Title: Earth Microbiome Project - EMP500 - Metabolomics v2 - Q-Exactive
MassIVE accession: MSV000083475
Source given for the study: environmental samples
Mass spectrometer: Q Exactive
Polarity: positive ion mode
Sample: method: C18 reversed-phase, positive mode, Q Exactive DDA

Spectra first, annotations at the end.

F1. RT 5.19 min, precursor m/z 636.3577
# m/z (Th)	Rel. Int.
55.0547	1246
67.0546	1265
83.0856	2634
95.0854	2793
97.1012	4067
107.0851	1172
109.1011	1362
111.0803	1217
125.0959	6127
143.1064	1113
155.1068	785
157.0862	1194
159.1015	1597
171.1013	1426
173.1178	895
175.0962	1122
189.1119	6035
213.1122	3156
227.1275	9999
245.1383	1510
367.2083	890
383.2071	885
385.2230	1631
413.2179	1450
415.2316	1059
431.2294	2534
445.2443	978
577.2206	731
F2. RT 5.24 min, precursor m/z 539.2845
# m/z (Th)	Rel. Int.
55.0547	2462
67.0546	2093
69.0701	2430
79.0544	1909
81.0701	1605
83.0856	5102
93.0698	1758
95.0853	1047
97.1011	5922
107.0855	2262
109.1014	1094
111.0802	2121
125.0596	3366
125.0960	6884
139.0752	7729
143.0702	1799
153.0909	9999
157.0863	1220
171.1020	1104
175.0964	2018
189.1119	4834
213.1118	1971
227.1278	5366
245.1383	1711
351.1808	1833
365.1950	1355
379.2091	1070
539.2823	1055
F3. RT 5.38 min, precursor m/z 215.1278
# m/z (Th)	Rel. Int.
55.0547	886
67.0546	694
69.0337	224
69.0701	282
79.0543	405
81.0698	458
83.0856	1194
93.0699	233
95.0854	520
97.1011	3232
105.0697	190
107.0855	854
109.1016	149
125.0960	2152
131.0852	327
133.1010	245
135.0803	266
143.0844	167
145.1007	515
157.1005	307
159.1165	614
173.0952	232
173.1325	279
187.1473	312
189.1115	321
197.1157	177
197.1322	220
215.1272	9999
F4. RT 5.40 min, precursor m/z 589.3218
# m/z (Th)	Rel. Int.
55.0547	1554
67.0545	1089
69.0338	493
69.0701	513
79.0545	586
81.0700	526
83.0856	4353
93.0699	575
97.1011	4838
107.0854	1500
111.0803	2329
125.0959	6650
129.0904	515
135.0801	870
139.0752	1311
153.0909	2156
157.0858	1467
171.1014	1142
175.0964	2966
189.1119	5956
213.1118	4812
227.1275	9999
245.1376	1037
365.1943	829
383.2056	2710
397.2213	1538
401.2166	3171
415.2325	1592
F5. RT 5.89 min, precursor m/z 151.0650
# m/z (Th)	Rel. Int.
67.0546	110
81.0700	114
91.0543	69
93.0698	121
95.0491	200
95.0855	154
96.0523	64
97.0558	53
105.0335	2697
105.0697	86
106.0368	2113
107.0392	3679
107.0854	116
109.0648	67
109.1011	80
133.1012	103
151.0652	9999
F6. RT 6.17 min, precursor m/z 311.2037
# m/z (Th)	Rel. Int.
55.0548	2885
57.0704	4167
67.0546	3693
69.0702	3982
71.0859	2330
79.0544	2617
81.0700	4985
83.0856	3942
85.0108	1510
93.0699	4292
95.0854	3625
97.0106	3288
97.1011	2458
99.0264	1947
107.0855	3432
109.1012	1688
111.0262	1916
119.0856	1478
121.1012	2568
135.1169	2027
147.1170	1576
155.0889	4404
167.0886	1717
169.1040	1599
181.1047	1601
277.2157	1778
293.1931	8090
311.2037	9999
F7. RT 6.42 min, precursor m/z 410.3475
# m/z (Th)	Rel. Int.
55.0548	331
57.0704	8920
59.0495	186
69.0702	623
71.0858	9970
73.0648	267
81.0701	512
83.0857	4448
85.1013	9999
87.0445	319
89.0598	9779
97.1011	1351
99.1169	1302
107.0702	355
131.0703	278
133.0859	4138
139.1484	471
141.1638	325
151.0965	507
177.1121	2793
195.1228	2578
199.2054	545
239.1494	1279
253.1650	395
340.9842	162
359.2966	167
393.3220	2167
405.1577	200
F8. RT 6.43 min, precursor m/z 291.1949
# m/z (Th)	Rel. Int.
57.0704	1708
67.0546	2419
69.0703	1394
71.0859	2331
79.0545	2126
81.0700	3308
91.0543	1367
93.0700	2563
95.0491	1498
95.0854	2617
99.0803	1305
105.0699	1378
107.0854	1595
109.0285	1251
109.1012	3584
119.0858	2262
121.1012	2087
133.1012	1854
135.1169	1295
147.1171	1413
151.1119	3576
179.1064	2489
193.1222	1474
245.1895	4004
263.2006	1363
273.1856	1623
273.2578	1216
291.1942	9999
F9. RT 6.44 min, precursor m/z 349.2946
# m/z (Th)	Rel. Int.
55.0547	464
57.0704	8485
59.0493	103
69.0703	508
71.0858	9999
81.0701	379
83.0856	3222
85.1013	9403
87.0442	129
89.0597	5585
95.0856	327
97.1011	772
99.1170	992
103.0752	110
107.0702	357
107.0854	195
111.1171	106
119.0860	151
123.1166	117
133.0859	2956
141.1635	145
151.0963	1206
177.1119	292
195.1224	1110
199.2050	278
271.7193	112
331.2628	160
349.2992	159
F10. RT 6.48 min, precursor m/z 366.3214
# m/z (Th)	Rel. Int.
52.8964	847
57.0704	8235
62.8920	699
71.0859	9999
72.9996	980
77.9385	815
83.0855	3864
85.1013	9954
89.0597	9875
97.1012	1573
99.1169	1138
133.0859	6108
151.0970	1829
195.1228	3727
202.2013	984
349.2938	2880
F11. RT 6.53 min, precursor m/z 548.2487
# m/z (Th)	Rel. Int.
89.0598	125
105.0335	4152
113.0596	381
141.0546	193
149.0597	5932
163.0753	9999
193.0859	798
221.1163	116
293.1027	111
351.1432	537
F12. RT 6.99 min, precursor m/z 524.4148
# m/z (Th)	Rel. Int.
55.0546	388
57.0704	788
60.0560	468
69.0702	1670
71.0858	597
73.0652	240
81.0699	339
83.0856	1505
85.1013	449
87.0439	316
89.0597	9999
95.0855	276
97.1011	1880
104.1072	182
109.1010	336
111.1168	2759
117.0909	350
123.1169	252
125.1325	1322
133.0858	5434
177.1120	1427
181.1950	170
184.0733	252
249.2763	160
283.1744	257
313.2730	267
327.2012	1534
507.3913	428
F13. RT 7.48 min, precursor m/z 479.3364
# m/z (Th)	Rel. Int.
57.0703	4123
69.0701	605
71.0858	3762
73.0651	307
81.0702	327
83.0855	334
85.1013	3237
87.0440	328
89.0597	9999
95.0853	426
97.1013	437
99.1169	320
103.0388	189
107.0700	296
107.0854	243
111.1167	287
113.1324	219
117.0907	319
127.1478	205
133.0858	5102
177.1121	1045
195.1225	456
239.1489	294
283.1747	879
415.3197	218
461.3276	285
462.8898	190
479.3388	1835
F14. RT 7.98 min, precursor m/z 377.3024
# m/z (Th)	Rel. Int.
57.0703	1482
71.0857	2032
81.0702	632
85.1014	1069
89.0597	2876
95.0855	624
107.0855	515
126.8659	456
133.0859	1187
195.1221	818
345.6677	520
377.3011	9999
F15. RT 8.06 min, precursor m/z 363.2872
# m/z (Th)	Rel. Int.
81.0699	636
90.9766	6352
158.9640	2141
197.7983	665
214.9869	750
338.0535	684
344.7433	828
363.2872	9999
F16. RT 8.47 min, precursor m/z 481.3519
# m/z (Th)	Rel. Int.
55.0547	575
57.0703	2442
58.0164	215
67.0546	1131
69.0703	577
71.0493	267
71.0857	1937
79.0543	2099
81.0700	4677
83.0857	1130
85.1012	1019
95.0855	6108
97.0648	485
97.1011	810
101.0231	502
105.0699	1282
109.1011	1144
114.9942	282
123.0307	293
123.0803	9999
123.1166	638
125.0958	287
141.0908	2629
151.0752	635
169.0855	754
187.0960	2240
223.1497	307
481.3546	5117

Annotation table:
F1 (636.3577): Ion C30H54NO13+, likely [M+NH4]+ of C30H50O13; structure open.
Assigned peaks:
  445.2443 C22H37O9+
  415.2316 C21H35O8+
  413.2179 C21H33O8+
  385.2230 C20H33O7+
  383.2071 C20H31O7+
  245.1383 C12H21O5+
  227.1275 C12H19O4+
  213.1122 C11H17O4+
  189.1119 C9H17O4+
  175.0962 C8H15O4+
  173.1178 C9H17O3+
  171.1013 C9H15O3+
  159.1015 C8H15O3+
  157.0862 C8H13O3+
  155.1068 C9H15O2+
  143.1064 C8H15O2+
  125.0959 C8H13O+
  111.0803 C7H11O+
  109.1011 C8H13+
  107.0851 C8H11+
  97.1012 C7H13+
  95.0854 C7H11+
  83.0856 C6H11+
  67.0546 C5H7+
  55.0547 C4H7+
F2 (539.2845): Composition C28H43O10+; not identified further.
Assigned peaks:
  539.2823 C28H43O10+ (precursor)
  365.1950 C20H29O6+
  351.1808 C19H27O6+
  245.1383 C12H21O5+
  227.1278 C12H19O4+
  213.1118 C11H17O4+
  189.1119 C9H17O4+
  175.0964 C8H15O4+
  171.1020 C9H15O3+
  157.0863 C8H13O3+
  153.0909 C9H13O2+
  143.0702 C7H11O3+
  139.0752 C8H11O2+
  125.0960 C8H13O+
  125.0596 C7H9O2+
  111.0802 C7H11O+
  109.1014 C8H13+
  107.0855 C8H11+
  97.1011 C7H13+
  95.0853 C7H11+
  93.0698 C7H9+
  83.0856 C6H11+
  81.0701 C6H9+
  79.0544 C6H7+
  69.0701 C5H9+
  67.0546 C5H7+
  55.0547 C4H7+
F3 (215.1278): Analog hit: Azelaic acid | O=C(O)CCCCCCCC(=O)O | [M+H]+ | delta +26.0157 | +C2H2. 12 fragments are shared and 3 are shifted. Formula C11H18O4, [M+H]+. The formula is firmer than the structure.
Assigned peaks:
  215.1272 C11H19O4+ (precursor)
  189.1115 C9H17O4+ (C2H2 lost)
  135.0803 C9H11O+ (C2H8O3 lost)
  133.1010 C10H13+ (CH6O4 lost)
  125.0960 C8H13O+ (C3H6O3 lost)
  109.1016 C8H13+
  107.0855 C8H11+
  105.0697 C8H9+
  97.1011 C7H13+
  95.0854 C7H11+
  93.0699 C7H9+
  83.0856 C6H11+
  81.0698 C6H9+
  79.0543 C6H7+
  69.0701 C5H9+
  69.0337 C4H5O+
  67.0546 C5H7+
  55.0547 C4H7+
F4 (589.3218): Composition C29H49O12+; not identified further. (p = 1.00).
Assigned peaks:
  415.2325 C21H35O8+
  401.2166 C20H33O8+
  397.2213 C21H33O7+
  383.2056 C20H31O7+
  245.1376 C12H21O5+
  227.1275 C12H19O4+
  213.1118 C11H17O4+
  189.1119 C9H17O4+
  175.0964 C8H15O4+
  171.1014 C9H15O3+
  157.0858 C8H13O3+
  153.0909 C9H13O2+
  139.0752 C8H11O2+
  135.0801 C9H11O+
  129.0904 C7H13O2+
  125.0959 C8H13O+
  111.0803 C7H11O+
  107.0854 C8H11+
  97.1011 C7H13+
  93.0699 C7H9+
  83.0856 C6H11+
  81.0700 C6H9+
  79.0545 C6H7+
  69.0701 C5H9+
  69.0338 C4H5O+
  67.0545 C5H7+
  55.0547 C4H7+
F5 (151.0650): Unknown.
F6 (311.2037): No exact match. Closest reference: FA 18:3;O ([M+H]+ 295.2268), shifted by +15.9772 (+S -O). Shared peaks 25, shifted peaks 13. Formula C18H30O2S, [M+H]+. The link is tentative.
Assigned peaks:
  311.2037 C18H31O2S+ (precursor)
  293.1931 C18H29OS+ (H2O lost)
  277.2157 C18H29O2+ (H2S lost)
  181.1047 C11H17S+
  169.1040 C10H17S+
  167.0886 C10H15S+
  147.1170 C11H15+
  135.1169 C10H15+
  121.1012 C9H13+
  119.0856 C9H11+
  111.0262 C6H7S+
  109.1012 C8H13+
  107.0855 C8H11+
  99.0264 C5H7S+
  97.1011 C7H13+
  97.0106 C5H5S+
  95.0854 C7H11+
  93.0699 C7H9+
  83.0856 C6H11+
  81.0700 C6H9+
  79.0544 C6H7+
  71.0859 C5H11+
  69.0702 C5H9+
  67.0546 C5H7+
  57.0704 C4H9+
  55.0548 C4H7+
F7 (410.3475): Ion C21H48NO6+, likely [M+NH4]+ of C21H44O6; structure open.
Assigned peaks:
  393.3220 C21H45O6+ (NH3 lost)
  239.1494 C10H23O6+
  199.2054 C13H27O+
  195.1228 C8H19O5+
  151.0965 C6H15O4+
  139.1484 C10H19+
  99.1169 C7H15+
  97.1011 C7H13+
  85.1013 C6H13+
  83.0857 C6H11+
  81.0701 C6H9+
  71.0858 C5H11+
  69.0702 C5H9+
  57.0704 C4H9+
Possible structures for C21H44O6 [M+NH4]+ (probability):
  CCCCCCCCCCOCC(C)OCCOCCOCCOCCO (in silico), p=0.09
  CCCCCCCCCCOCCCOCCOCCOCCOCCO (in silico), p=0.05
  not listed, p=0.86
F8 (291.1949): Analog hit: FA 18:3;O | [M+H]+ | delta -4.0313 | -H4. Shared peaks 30, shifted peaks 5. Likely C18H26O3, observed as [M+H]+. The link is tentative.
Assigned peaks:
  291.1942 C18H27O3+ (precursor)
  273.1856 C18H25O2+ (H2O lost)
  245.1895 C17H25O+ (CH2O2 lost)
  151.1119 C10H15O+
  147.1171 C11H15+
  135.1169 C10H15+
  133.1012 C10H13+
  121.1012 C9H13+
  119.0858 C9H11+
  109.1012 C8H13+
  107.0854 C8H11+
  105.0699 C8H9+
  99.0803 C6H11O+
  95.0854 C7H11+
  95.0491 C6H7O+
  93.0700 C7H9+
  91.0543 C7H7+
  81.0700 C6H9+
  79.0545 C6H7+
  71.0859 C5H11+
  69.0703 C5H9+
  67.0546 C5H7+
  57.0704 C4H9+
F9 (349.2946): Composition C19H41O5+; not identified further.
Assigned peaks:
  195.1224 C8H19O5+
  151.0963 C6H15O4+
  99.1170 C7H15+
  97.1011 C7H13+
  85.1013 C6H13+
  83.0856 C6H11+
  71.0858 C5H11+
  69.0703 C5H9+
  57.0704 C4H9+
  55.0547 C4H7+
F10 (366.3214): Ion C19H44NO5+, likely [M+NH4]+ of C19H40O5; structure open. Likely class: Organooxygen compounds.
Assigned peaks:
  349.2938 C19H41O5+ (NH3 lost)
  195.1228 C8H19O5+
  151.0970 C6H15O4+
  99.1169 C7H15+
  97.1012 C7H13+
  85.1013 C6H13+
  83.0855 C6H11+
  71.0859 C5H11+
  57.0704 C4H9+
Possible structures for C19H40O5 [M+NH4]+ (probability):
  2-[2-[2-(2-undecoxyethoxy)ethoxy]ethoxy]ethanol, CCCCCCCCCCCOCCOCCOCCOCCO, p=0.11
  CCCCCCCCCCOCC(C)OCCOCCOCCO (in silico), p=0.06
  2-[2-[2-[2-(3-methyldecoxy)ethoxy]ethoxy]ethoxy]ethanol, CCCCCCCC(C)CCOCCOCCOCCOCCO, p=0.05
  2-[2-[2-[2-(4-methyldecoxy)ethoxy]ethoxy]ethoxy]ethanol, CCCCCCC(C)CCCOCCOCCOCCOCCO, p=0.04
  not listed, p=0.74
F11 (548.2487): Ion C28H38NO10+, likely [M+NH4]+ of C28H34O10; structure open. Likely class: Benzene and substituted derivatives. (p = 0.97).
Assigned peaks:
  351.1432 C18H23O7+
  193.0859 C11H13O3+
  163.0753 C10H11O2+
  149.0597 C9H9O2+
  105.0335 C7H5O+
F12 (524.4148): Ion C27H58NO8+, likely [M+NH4]+ of C27H54O8; structure open.
Assigned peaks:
  327.2012 C14H31O8+
  125.1325 C9H17+
  111.1168 C8H15+
  97.1011 C7H13+
  85.1013 C6H13+
  83.0856 C6H11+
  71.0858 C5H11+
  69.0702 C5H9+
  57.0704 C4H9+
F13 (479.3364): Composition C28H47O6+; not identified further.
Assigned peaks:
  479.3388 C28H47O6+ (precursor)
  195.1225 C8H19O5+
  97.1013 C7H13+
  95.0853 C7H11+
  85.1013 C6H13+
  71.0858 C5H11+
  69.0701 C5H9+
  57.0703 C4H9+
F14 (377.3024): Composition C22H42NaO3+; not identified further. This ion alone may not settle the call.
Assigned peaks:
  377.3011 C22H42NaO3+ (precursor)
  107.0855 C8H11+
  95.0855 C7H11+
  85.1014 C6H13+
  81.0702 C6H9+
  71.0857 C5H11+
  57.0703 C4H9+
F15 (363.2872): No annotation.
F16 (481.3519): Tentative composition C28H49O6+.
Assigned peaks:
  481.3546 C28H49O6+ (precursor)
  187.0960 C9H15O4+
  169.0855 C9H13O3+
  151.0752 C9H11O2+
  141.0908 C8H13O2+
  123.1166 C9H15+
  123.0803 C8H11O+
  109.1011 C8H13+
  105.0699 C8H9+
  101.0231 C4H5O3+
  97.1011 C7H13+
  97.0648 C6H9O+
  95.0855 C7H11+
  85.1012 C6H13+
  83.0857 C6H11+
  81.0700 C6H9+
  79.0543 C6H7+
  71.0857 C5H11+
  69.0703 C5H9+
  67.0546 C5H7+
  57.0703 C4H9+
  55.0547 C4H7+
